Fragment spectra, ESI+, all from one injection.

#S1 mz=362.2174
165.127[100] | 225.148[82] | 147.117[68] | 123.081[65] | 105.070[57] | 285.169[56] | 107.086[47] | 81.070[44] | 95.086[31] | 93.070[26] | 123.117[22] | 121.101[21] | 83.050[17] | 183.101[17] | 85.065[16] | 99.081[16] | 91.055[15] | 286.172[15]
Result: Ion C17H32NO7+, likely [M+NH4]+ of C17H28O7; structure open. Observed at 4.0 min.

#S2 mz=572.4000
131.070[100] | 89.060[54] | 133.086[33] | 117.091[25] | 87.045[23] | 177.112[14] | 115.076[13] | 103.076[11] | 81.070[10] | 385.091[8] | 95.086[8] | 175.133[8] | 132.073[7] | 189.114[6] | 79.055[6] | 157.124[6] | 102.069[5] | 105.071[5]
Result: Fragment formulas: 131.070 C6H11O3+, 117.091 C6H13O2+, 89.060 C4H9O2+. Ion C27H58NO11+, likely [M+NH4]+ of C27H54O11; structure open. Likely class: Organooxygen compounds. Observed at 4.2 min.

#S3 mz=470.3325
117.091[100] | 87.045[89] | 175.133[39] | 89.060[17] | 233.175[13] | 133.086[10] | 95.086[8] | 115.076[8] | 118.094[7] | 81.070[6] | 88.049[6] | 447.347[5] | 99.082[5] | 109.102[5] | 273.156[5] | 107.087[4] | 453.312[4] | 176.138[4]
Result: Fragment formulas: 117.091 C6H13O2+, 87.045 C4H7O2+. Ion C22H48NO9+, likely [M+NH4]+ of C22H44O9; structure open. Likely class: Organooxygen compounds. Observed at 4.2 min.

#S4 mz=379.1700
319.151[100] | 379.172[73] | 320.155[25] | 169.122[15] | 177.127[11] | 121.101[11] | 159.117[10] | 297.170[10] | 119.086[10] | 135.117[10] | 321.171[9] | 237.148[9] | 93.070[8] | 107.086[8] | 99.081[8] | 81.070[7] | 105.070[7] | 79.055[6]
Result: Assigned ions: 319.151 C16H24NaO5+, 177.127 C12H17O+, 169.122 C10H17O2+. Ion C18H28NaO7+, likely [M+Na]+ of C18H28O7; structure open. Observed at 4.1 min.

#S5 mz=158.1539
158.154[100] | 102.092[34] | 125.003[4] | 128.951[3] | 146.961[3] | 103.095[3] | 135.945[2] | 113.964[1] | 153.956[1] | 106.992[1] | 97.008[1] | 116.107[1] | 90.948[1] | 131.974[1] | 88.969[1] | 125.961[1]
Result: Ion C9H20NO+, likely [M+H]+ of C9H19NO; structure open. Observed at 4.0 min.

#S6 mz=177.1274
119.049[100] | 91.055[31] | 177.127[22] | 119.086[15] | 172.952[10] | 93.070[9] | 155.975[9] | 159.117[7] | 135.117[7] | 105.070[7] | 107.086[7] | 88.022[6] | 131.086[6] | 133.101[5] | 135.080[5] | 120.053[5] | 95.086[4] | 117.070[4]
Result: Fragments: 119.086 C9H11+, 119.049 C8H7O+, 91.055 C7H7+. Composition C12H17O+; not identified further. Observed at 4.2 min.

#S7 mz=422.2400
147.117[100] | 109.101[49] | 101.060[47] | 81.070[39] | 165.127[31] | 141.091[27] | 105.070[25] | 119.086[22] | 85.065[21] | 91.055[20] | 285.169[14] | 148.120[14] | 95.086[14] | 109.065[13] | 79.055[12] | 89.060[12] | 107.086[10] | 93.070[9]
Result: Assigned ions: 147.117 C11H15+, 109.101 C8H13+, 101.060 C5H9O2+, 81.070 C6H9+. Ion C19H36NO9+, likely [M+NH4]+ of C19H32O9; structure open. Observed at 4.0 min.

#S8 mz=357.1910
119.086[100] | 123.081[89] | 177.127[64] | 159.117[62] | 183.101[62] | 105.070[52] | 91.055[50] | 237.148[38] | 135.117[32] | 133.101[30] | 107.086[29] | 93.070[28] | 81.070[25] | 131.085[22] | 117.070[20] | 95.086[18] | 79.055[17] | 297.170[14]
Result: Assigned ions: 183.101 C10H15O3+, 177.127 C12H17O+, 159.117 C12H15+, 123.081 C8H11O+, 119.086 C9H11+, 105.070 C8H9+. Composition C18H29O7+; not identified further. Observed at 4.0 min.

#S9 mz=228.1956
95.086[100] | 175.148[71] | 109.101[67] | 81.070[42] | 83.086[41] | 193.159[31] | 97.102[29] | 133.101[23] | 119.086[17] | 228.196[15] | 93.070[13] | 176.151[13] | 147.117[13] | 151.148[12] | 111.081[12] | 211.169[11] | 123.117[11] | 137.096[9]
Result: Peaks explained: 193.159 C13H21O+, 175.148 C13H19+, 109.101 C8H13+, 95.086 C7H11+, 83.086 C6H11+, 81.070 C6H9+. Composition C13H26NO2+; not identified further. Observed at 4.0 min.

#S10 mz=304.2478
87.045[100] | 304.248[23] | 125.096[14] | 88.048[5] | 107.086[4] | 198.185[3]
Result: Assigned ions: 125.096 C8H13O+, 87.045 C4H7O2+. Best ion formula, uncertain: C16H34NO4+. Observed at 4.2 min.

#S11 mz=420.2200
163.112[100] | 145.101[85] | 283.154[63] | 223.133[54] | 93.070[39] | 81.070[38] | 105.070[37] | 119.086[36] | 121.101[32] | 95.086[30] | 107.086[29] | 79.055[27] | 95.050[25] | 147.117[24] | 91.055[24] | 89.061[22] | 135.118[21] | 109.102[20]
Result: Main product ions: 283.154 C15H23O5+, 223.133 C13H19O3+, 163.112 C11H15O+, 145.101 C11H13+. Ion C19H34NO9+, likely [M+NH4]+ of C19H30O9; structure open. Observed at 4.0 min.
Chance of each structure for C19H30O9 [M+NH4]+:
- 0.07 CC(=O)OCC(OC(C)=O)C(OC(C)=O)C1OC(C)(C)CC(OC(C)=O)C1C
- 0.03 CCC(OC(C)=O)C(C)C1OC(OC(C)=O)(C(=O)OC)CC(OC(C)=O)C1C
- 0.90 other

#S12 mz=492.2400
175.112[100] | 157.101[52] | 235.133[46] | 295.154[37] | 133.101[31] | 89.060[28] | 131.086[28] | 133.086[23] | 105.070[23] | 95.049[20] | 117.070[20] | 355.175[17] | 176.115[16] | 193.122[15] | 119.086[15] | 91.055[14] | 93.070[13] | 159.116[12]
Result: Assigned ions: 295.154 C16H23O5+, 235.133 C14H19O3+, 175.112 C12H15O+, 157.101 C12H13+, 131.086 C10H11+, 89.060 C4H9O2+. Ion C22H38NO11+, likely [M+NH4]+ of C22H34O11; structure open. Observed at 4.1 min.

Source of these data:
Organism: Homo sapiens
Instrument: Q Exactive
Preparation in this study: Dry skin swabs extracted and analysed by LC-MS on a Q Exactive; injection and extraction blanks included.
Material: skin swab, left hip (dry swab)
Time: 0 days since placement
Clinical group: pre rupture
Title: Swabs from Forensics Body Decomposition Project
Accession: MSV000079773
